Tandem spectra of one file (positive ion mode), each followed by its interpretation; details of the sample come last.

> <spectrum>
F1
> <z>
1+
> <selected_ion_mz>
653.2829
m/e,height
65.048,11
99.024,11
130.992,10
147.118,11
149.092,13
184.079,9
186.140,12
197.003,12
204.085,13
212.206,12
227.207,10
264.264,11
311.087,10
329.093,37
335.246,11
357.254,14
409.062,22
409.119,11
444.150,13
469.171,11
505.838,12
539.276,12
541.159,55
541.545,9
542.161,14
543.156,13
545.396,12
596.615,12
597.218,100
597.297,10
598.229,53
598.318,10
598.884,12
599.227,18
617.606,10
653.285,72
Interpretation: Formula only (level 4): ion C36H40F3N2O6+; adduct uncertain. Observed at 516 s.

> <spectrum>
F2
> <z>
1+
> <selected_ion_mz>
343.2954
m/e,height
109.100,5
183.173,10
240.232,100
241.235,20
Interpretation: The ion is C19H39N2O3+. Likely class: Carboxylic acids and derivatives. Observed at 306 s.

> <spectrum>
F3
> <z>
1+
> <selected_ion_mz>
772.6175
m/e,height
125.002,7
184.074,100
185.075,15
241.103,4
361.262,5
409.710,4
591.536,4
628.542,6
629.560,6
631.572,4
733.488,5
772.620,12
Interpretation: Lipid: PC O-36:2 (C44H86NO7P, [M+H]+). Observed at 424 s.

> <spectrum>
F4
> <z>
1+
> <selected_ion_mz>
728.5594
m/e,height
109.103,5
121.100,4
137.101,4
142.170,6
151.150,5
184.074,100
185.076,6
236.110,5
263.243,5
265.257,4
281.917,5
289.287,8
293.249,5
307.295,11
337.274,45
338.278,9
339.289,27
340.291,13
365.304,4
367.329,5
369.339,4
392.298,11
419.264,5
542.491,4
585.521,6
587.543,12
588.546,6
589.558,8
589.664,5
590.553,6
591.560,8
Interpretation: The ion is C41H79NO7P+. Likely class: Glycerophospholipids. Observed at 508 s.

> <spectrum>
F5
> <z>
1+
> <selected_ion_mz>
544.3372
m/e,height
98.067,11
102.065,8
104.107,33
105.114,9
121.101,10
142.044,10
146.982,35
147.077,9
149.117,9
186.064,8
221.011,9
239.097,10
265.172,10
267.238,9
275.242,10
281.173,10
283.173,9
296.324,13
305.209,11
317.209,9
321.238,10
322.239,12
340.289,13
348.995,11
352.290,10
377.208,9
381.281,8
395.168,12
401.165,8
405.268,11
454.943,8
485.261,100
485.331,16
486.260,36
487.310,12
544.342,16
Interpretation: Lipid LPC 18:1 (C26H52NO7P, [M+Na]+); chains and positions are not fixed. Observed at 388 s.

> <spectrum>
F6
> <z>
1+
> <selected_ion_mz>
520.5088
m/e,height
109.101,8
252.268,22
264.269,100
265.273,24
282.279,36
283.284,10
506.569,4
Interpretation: Fragment formulas: 282.279 C18H36NO+, 264.269 C18H34N+, 252.268 C17H34N+. ceramide; Cer 18:1;O2/16:0; C34H67NO3; [M+H-H2O]+. Observed at 661 s.

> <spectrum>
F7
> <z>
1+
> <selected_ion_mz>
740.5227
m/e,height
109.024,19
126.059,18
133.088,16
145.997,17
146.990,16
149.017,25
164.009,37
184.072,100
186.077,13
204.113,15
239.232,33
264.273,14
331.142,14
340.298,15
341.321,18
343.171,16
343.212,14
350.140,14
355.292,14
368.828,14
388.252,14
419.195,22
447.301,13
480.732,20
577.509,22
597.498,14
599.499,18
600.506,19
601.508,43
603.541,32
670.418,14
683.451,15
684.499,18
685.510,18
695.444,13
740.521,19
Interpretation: Ion formula probably C41H75NO8P+. Likely class: Glycerophospholipids. Observed at 438 s.

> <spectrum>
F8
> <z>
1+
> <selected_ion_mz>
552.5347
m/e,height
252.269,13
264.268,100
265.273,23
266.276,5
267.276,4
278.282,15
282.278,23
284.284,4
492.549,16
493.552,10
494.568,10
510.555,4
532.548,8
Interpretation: Level 3: Cer 18:1;O2/17:0 | C35H69NO3 | [M+H]+. Observed at 692 s.

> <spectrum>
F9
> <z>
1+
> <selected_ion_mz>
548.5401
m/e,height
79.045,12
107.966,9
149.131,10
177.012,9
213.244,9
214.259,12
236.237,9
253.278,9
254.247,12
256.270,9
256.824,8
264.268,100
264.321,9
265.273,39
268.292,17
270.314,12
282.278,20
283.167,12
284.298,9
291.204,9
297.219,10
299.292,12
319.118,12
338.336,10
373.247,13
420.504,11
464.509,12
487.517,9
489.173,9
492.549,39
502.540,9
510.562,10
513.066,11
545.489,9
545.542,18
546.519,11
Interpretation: [M+H-H2O]+ of Cer 18:1;O2/18:0, C36H71NO3 (rule-based lipid annotation). Double-bond positions are not determined. Observed at 727 s.

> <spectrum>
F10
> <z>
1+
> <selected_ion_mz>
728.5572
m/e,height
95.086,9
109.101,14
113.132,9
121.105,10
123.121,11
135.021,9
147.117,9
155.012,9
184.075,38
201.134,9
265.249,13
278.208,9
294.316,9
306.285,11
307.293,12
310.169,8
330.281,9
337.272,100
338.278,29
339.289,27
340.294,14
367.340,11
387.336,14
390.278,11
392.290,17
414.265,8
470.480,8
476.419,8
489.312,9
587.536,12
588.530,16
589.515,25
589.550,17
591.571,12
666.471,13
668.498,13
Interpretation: The ion is C41H79NO7P+. Likely class: Glycerophospholipids. Observed at 564 s.

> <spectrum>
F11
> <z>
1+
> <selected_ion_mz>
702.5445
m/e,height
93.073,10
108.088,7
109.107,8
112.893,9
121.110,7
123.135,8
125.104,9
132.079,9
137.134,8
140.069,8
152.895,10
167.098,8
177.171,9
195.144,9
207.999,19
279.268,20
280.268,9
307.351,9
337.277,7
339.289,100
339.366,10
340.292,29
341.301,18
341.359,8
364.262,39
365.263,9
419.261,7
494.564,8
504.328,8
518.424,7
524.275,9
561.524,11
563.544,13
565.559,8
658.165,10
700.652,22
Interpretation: Fragments: 339.289 C21H39O3+, 279.268 C19H35O+. The ion is C39H77NO7P+. Likely class: Glycerophospholipids. Observed at 783 s.

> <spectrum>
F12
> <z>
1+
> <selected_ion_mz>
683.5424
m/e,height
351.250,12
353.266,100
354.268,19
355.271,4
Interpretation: The ion is C38H76NaO8+. Observed at 460 s.

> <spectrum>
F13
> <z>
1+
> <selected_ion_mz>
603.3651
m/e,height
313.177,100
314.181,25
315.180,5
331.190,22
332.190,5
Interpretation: Main product ions: 331.190 C20H27O4+, 313.177 C18H26NaO3+. The ion is C36H52NaO6+. Observed at 463 s.

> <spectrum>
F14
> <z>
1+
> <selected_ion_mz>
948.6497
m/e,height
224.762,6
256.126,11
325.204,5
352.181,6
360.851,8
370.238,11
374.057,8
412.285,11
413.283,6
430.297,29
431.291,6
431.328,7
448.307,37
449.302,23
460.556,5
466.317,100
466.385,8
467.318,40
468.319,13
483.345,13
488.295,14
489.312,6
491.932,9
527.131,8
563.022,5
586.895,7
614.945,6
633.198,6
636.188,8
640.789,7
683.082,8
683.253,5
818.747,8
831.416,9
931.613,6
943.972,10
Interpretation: The ion is C52H90N3O12+. This ion alone may not settle the call. Observed at 278 s.

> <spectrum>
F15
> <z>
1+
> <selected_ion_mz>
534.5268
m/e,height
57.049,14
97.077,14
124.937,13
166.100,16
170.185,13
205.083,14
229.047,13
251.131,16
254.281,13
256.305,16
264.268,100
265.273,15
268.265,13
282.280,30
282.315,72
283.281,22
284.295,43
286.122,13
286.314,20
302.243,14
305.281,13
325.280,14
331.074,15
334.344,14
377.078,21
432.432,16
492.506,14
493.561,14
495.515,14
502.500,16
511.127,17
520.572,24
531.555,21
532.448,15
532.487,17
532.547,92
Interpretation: Fragments: 284.295 C18H38NO+, 282.315 C19H40N+, 282.280 C18H36NO+, 264.268 C18H34N+. [M+H-H2O]+ of Cer 18:1;O2/17:0, C35H69NO3 (rule-based lipid annotation). Observed at 695 s.

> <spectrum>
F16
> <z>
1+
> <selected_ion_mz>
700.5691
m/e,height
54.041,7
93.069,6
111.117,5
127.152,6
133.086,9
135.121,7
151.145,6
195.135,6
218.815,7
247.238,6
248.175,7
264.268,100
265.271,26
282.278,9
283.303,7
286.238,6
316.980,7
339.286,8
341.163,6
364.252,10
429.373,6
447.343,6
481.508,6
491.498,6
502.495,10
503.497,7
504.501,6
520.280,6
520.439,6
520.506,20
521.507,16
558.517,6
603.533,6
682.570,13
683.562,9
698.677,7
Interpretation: Level 3: HexCer 18:1;O2/16:0 | C40H77NO8 | [M+H]+. Observed at 596 s.

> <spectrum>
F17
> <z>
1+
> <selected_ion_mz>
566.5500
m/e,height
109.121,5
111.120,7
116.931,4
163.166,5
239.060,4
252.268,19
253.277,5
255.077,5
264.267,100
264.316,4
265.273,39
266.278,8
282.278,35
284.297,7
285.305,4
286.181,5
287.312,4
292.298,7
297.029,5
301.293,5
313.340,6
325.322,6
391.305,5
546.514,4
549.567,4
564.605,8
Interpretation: Main product ions: 282.278 C18H36NO+, 264.267 C18H34N+, 252.268 C17H34N+. Fragments are those of a ceramide. Mass fits Cer 18:1;O2/18:0, C36H71NO3, as [M+H]+. Observed at 726 s.

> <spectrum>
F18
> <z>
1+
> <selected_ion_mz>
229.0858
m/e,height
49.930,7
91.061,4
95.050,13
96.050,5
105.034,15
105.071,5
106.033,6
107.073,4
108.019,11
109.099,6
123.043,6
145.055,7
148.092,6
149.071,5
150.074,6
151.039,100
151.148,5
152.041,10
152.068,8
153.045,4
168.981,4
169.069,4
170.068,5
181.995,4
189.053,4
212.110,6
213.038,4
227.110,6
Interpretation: Likely formula C14H12O3 ([M+H]+, ion C14H13O3+). Likely class: Benzene and substituted derivatives. Observed at 351 s.
Structure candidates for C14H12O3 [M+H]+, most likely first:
  oxybenzone, COc1ccc(C(=O)c2ccccc2)c(O)c1 (33%)
  not listed (67%)

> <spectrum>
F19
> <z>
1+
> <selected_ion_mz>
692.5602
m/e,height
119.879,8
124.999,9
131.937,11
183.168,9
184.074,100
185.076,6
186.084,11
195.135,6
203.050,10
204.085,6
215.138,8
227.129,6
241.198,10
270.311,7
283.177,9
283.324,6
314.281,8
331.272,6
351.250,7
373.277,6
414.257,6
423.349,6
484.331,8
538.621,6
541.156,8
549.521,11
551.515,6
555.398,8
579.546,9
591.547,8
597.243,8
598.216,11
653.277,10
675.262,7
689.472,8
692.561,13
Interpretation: [M+H]+ of PC O-30:0, C38H78NO7P (rule-based lipid annotation). Observed at 516 s.

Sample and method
Organism listed for the study: Pseudomonas aeruginosa group
MS platform: maXis
Run details: health: cystic fibrosis; setting: pH 5; material: sputum culture in artificial CF medium
Project: WinCF pH Experiments
Accession: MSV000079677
